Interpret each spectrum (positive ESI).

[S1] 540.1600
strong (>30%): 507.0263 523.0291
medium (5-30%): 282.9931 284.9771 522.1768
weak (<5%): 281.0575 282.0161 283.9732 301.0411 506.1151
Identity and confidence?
No confident match or formula. Elutes at 18.3 min.

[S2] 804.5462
strong (>30%): 146.9815 [C2H5NaO4P+] 621.4837
medium (5-30%): 313.2730 [C19H37O3+] 599.5029 [C39H67O4+] 745.4761 [C41H71NaO8P+] 804.5500 [C44H80NNaO8P+ precursor]
weak (<5%): 184.0729 489.2372 [C25H39NaO6P+]
Identity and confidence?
Ion C44H80NNaO8P+, likely [M+Na]+ of C44H80NO8P; structure open. Likely class: Glycerophospholipids. Confidence 0.95. Elutes at 18.5 min.

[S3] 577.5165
strong (>30%): 577.5179 [C37H69O4+ precursor]
medium (5-30%): 95.0851 [C7H11+] 97.1007 [C7H13+] 109.1009 [C8H13+] 111.1165 [C8H15+] 121.1009 [C9H13+] 123.1166 [C9H15+] 135.1167 [C10H15+] 137.1324 [C10H17+] 149.0231 149.1322 [C11H17+] 237.2209 [C16H29O+] 239.2366 [C16H31O+] 247.2418 [C18H31+] 265.2522 [C18H33O+]
weak (<5%): 93.0695 [C7H9+] 107.0852 [C8H11+] 111.0800 125.1323 [C9H17+] 151.1478 [C11H19+] 153.1273 [C10H17O+] 163.1483 [C12H19+] 165.1632 [C12H21+] 177.1639 [C13H21+] 193.0491 219.2105 [C16H27+] 221.2263 [C16H29+] 267.2674 [C18H35O+]
Annotation?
Composition C37H69O4+; not identified further. Likely class: Glycerolipids. Confidence 1.00. Elutes at 16.6 min.

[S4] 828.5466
strong (>30%): 146.9816 [C2H5NaO4P+] 645.4844
medium (5-30%): 623.5025 [C41H67O4+] 769.4768 [C43H71NaO8P+]
weak (<5%): 441.2372 513.2367 [C27H39NaO6P+] 828.5513 [C46H80NNaO8P+ precursor]
Identity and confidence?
Ion C46H80NNaO8P+, likely [M+Na]+ of C46H80NO8P; structure open. Likely class: Glycerophospholipids. Confidence 0.98. Elutes at 17.9 min.

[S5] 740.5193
strong (>30%): 313.2730 [C19H37O3+] 599.5026 [C39H67O4+]
medium (5-30%): 91.0538 [C7H7+] 93.0695 [C7H9+] 95.0851 [C7H11+] 105.0695 [C8H9+] 109.1009 [C8H13+] 119.0852 [C9H11+] 121.1010 [C9H13+] 123.1166 [C9H15+] 131.0853 [C10H11+] 133.1009 [C10H13+] 184.0729 [C5H15NO4P+] 203.1791 [C15H23+] 239.2365 [C16H31O+] 330.2783 [C22H36NO+] 367.2838 [C22H39O4+]
weak (<5%): 97.1008 107.0852 [C8H11+] 117.0696 137.1323 145.1010 147.1166 157.1009 171.1164 269.2260 [C20H29+] 282.2784 [C18H36NO+] 361.2733 [C23H37O3+]
Annotation?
Composition C41H75NO8P+; not identified further. Likely class: Glycerophospholipids. Confidence 1.00. Elutes at 18.9 min.

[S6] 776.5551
strong (>30%): 385.2731 [C25H37O3+]
medium (5-30%): 91.0538 [C7H7+] 93.0695 [C7H9+] 95.0851 [C7H11+] 105.0695 [C8H9+] 107.0853 [C8H11+] 119.0854 [C9H11+] 131.0854 [C10H11+] 133.1010 [C10H13+] 145.1010 [C11H13+] 184.0730 [C5H15NO4P+] 294.3151 [C20H40N+] 392.2918 [C20H43NO4P+]
weak (<5%): 109.1009 117.0698 [C9H9+] 121.1009 [C9H13+] 129.0698 135.1166 143.0852 147.1166 157.1009 159.1164 171.1165 173.1324 185.0767
Annotation?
Composition C45H79NO7P+; not identified further. Likely class: Glycerophospholipids. Confidence 1.00. Elutes at 21.3 min.

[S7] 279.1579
strong (>30%): 149.0231 [C8H5O3+]
Which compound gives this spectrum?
Ion C16H23O4+, likely [M+H]+ of C16H22O4; structure open. Likely class: Benzene and substituted derivatives. Confidence 0.96. Elutes at 15.9 min.
Chance of each structure for C16H22O4 [M+H]+: 0.30 Dibutyl phthalate, CCCCOC(=O)c1ccccc1C(=O)OCCCC; 0.05 Diisobutyl phthalate, CC(C)COC(=O)c1ccccc1C(=O)OCC(C)C; 0.05 Octyl hydrogen phthalate, CCCCCCCCOC(=O)c1ccccc1C(=O)O; 0.60 not listed

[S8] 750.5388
strong (>30%): 361.2733 [C23H37O3+] 387.2889 [C25H39O3+] 390.2763 [C20H41NO4P+]
medium (5-30%): 91.0538 [C7H7+] 93.0695 [C7H9+] 95.0851 [C7H11+] 105.0695 [C8H9+] 107.0852 [C8H11+] 109.1009 [C8H13+] 117.0696 [C9H9+] 119.0853 [C9H11+] 121.1009 [C9H13+] 129.0545 [C6H9O3+] 131.0854 [C10H11+] 133.1010 [C10H13+] 135.1167 [C10H15+] 145.1010 [C11H13+] 147.1167 [C11H15+] 157.1010 [C12H13+] 161.1323 [C12H17+] 171.1165 [C13H15+] 203.1792 [C15H23+] 266.2838 [C18H36N+] 269.2261 [C20H29+] 292.2993 [C20H38N+] 364.2605 [C18H39NO4P+]
weak (<5%): 159.1165 [C12H15+] 175.1478 [C13H19+]
What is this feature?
Composition C43H77NO7P+; not identified further. Likely class: Glycerophospholipids. Confidence 1.00. Elutes at 20.0 min.

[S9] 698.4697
strong (>30%): 120.9658 164.0080 [C2H8NNaO4P+] 535.4716 [C34H63O4+] 557.4532 [C34H62NaO4+]
medium (5-30%): 145.9976 [C2H6NNaO3P+] 385.1747 [C17H31NaO6P+] 655.4296 [C34H65NaO8P+] 698.4717 [C36H70NNaO8P+ precursor]
weak (<5%): 209.1898 253.2521 429.2373 447.2473 575.4643
What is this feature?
Ion C36H70NNaO8P+, likely [M+Na]+ of C36H70NO8P; structure open. Likely class: Glycerophospholipids. Confidence 0.99. Elutes at 17.7 min.

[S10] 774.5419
strong (>30%): 184.0730 [C5H15NO4P+] 385.2729 [C25H37O3+]
medium (5-30%): 91.0538 [C7H7+] 93.0695 [C7H9+] 95.0851 [C7H11+] 105.0695 [C8H9+] 119.0853 [C9H11+] 131.0852 [C10H11+] 133.1010 [C10H13+] 185.0766 292.2993 [C20H38N+] 390.2763 [C20H41NO4P+]
weak (<5%): 107.0852 [C8H11+] 109.1008 117.0696 121.1009 [C9H13+] 129.0697 135.1167 143.0855 145.1009 [C11H13+] 147.1167 157.1010 159.1165 161.1322 186.0772
What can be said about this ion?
Composition C45H77NO7P+; not identified further. Likely class: Glycerophospholipids. Confidence 0.99. Elutes at 19.5 min.

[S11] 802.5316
strong (>30%): 146.9815 [C2H5NaO4P+] 619.4685
medium (5-30%): 313.2732 [C19H37O3+] 597.4873 [C39H65O4+] 743.4615 [C41H69NaO8P+]
weak (<5%): 487.2212 [C25H37NaO6P+] 802.5345 [C44H78NNaO8P+ precursor]
Best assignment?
Ion C44H78NNaO8P+, likely [M+Na]+ of C44H78NO8P; structure open. Likely class: Glycerophospholipids. Confidence 0.99. Elutes at 17.1 min.

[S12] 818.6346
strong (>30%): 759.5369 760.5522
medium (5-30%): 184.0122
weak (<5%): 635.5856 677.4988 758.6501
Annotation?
Unassigned. Elutes at 20.0 min.

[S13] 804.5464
strong (>30%): 146.9816 [C2H5NaO4P+] 599.5030 [C39H67O4+] 621.4841
medium (5-30%): 184.0731 465.2375 745.4768 [C41H71NaO8P+] 804.5502 [C44H80NNaO8P+ precursor]
weak (<5%): 95.0851 263.2368 502.3282
Identity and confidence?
Ion C44H80NNaO8P+, likely [M+Na]+ of C44H80NO8P; structure open. Likely class: Glycerophospholipids. Confidence 0.94. Elutes at 17.4 min.

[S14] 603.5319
strong (>30%): 95.0850 [C7H11+] 603.5338 [C39H71O4+ precursor]
medium (5-30%): 93.0694 [C7H9+] 97.1007 [C7H13+] 107.0852 [C8H11+] 109.1008 [C8H13+] 111.1165 [C8H15+] 121.1008 [C9H13+] 123.1166 [C9H15+] 133.1010 [C10H13+] 135.1166 [C10H15+] 137.1322 [C10H17+] 161.1321 [C12H17+] 263.2361 [C18H31O+] 267.2677 [C18H35O+]
weak (<5%): 91.0538 [C7H7+] 105.0695 [C8H9+] 111.0803 [C7H11O+] 119.0853 [C9H11+] 147.1167 [C11H15+] 149.1320 [C11H17+] 151.1478 [C11H19+] 153.1274 [C10H17O+] 163.1477 [C12H19+] 175.1477 [C13H19+] 189.1636 [C14H21+] 245.2263 [C18H29+] 249.2574 [C18H33+]
Which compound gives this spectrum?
Ion C39H71O4+, likely [M+H-H2O]+ of C39H72O5; structure open. Likely class: Glycerolipids. Confidence 0.92. Elutes at 17.1 min.

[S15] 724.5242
strong (>30%): 361.2733 [C23H37O3+] 364.2605 [C18H39NO4P+]
medium (5-30%): 93.0695 [C7H9+] 95.0851 [C7H11+] 105.0695 [C8H9+] 107.0852 [C8H11+] 119.0853 [C9H11+] 121.1009 [C9H13+] 129.0545 [C6H9O3+] 131.0853 [C10H11+] 133.1010 [C10H13+] 147.1166 [C11H15+] 157.1009 [C12H13+] 203.1792 [C15H23+] 266.2838 [C18H36N+] 269.2261 [C20H29+]
weak (<5%): 97.0644 109.1009 117.0696 [C9H9+] 135.1166 [C10H15+] 145.1010 [C11H13+] 159.1165 161.1322 171.1165 [C13H15+] 175.1478 185.1322 189.1637 284.2944
Annotation?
Composition C41H75NO7P+; not identified further. Likely class: Glycerophospholipids. Confidence 1.00. Elutes at 19.8 min.

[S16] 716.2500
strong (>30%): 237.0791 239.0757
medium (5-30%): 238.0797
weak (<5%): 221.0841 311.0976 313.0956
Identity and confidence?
Unassigned. Elutes at 21.0 min.

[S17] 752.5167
strong (>30%): 146.9817 [C2H5NaO4P+] 547.4719 [C35H63O4+] 569.4531 693.4460 [C37H67NaO8P+]
medium (5-30%): 465.2374 [C23H39NaO6P+] 570.4562 752.5203 [C40H76NNaO8P+ precursor]
weak (<5%): 184.0732 211.2059 413.2063 548.4747 694.4525
Annotation?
Ion C40H76NNaO8P+, likely [M+Na]+ of C40H76NO8P; structure open. Likely class: Glycerophospholipids. Confidence 0.99. Elutes at 16.5 min.

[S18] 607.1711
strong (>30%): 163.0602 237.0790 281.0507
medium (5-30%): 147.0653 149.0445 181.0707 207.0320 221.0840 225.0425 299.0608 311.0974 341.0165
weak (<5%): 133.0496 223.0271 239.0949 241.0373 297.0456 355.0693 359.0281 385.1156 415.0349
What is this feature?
Unknown. Elutes at 16.3 min.

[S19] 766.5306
strong (>30%): 184.0730 [C5H15NO4P+] 625.5186 [C41H69O4+]
medium (5-30%): 203.1791 [C15H23+] 265.2522 [C18H33O+] 339.2890 [C21H39O3+]
weak (<5%): 91.0538 93.0695 95.0851 [C7H11+] 97.1007 105.0695 109.1009 119.0853 [C9H11+] 121.1009 [C9H13+] 124.9995 131.0853 133.1010 135.1167 330.2786 393.2992
Annotation?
Composition C43H77NO8P+; not identified further. Likely class: Glycerophospholipids. Confidence 1.00. Elutes at 19.0 min.

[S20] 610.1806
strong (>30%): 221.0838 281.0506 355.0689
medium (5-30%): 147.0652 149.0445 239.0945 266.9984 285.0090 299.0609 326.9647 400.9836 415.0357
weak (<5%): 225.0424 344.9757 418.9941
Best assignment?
No annotation. Elutes at 20.3 min.

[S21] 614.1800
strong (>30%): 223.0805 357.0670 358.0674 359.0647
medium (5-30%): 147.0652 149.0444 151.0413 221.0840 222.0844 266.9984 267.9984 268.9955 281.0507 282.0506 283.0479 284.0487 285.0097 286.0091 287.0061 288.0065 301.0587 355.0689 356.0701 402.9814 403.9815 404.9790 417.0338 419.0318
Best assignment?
Not annotated. Elutes at 20.1 min.

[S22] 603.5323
strong (>30%): 95.0851 [C7H11+] 109.1008 [C8H13+] 603.5337 [C39H71O4+ precursor]
medium (5-30%): 93.0695 [C7H9+] 97.1007 [C7H13+] 107.0852 [C8H11+] 111.1164 [C8H15+] 119.0853 [C9H11+] 121.1008 [C9H13+] 123.1166 [C9H15+] 133.1009 [C10H13+] 135.1166 [C10H15+] 137.1322 [C10H17+] 147.1165 [C11H15+] 149.1320 [C11H17+] 151.1477 [C11H19+] 161.1322 [C12H17+] 163.1476 [C12H19+] 175.1477 [C13H19+] 263.2364 [C18H31O+] 267.2678 [C18H35O+]
weak (<5%): 91.0538 [C7H7+] 105.0695 [C8H9+] 111.0801 [C7H11O+] 153.1269 [C10H17O+] 189.1638 [C14H21+] 245.2262 [C18H29+] 249.2569
What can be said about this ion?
Ion C39H71O4+, likely [M+H-H2O]+ of C39H72O5; structure open. Likely class: Glycerolipids. Confidence 0.92. Elutes at 21.0 min.

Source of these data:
Organism: Homo sapiens
MS platform: LTQ Velos ETD
Study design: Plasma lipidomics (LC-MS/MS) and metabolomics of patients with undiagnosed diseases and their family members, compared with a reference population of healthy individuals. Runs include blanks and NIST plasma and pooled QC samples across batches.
Material: blood plasma
Method: LC-MS/MS lipidomics, positive mode
Clinical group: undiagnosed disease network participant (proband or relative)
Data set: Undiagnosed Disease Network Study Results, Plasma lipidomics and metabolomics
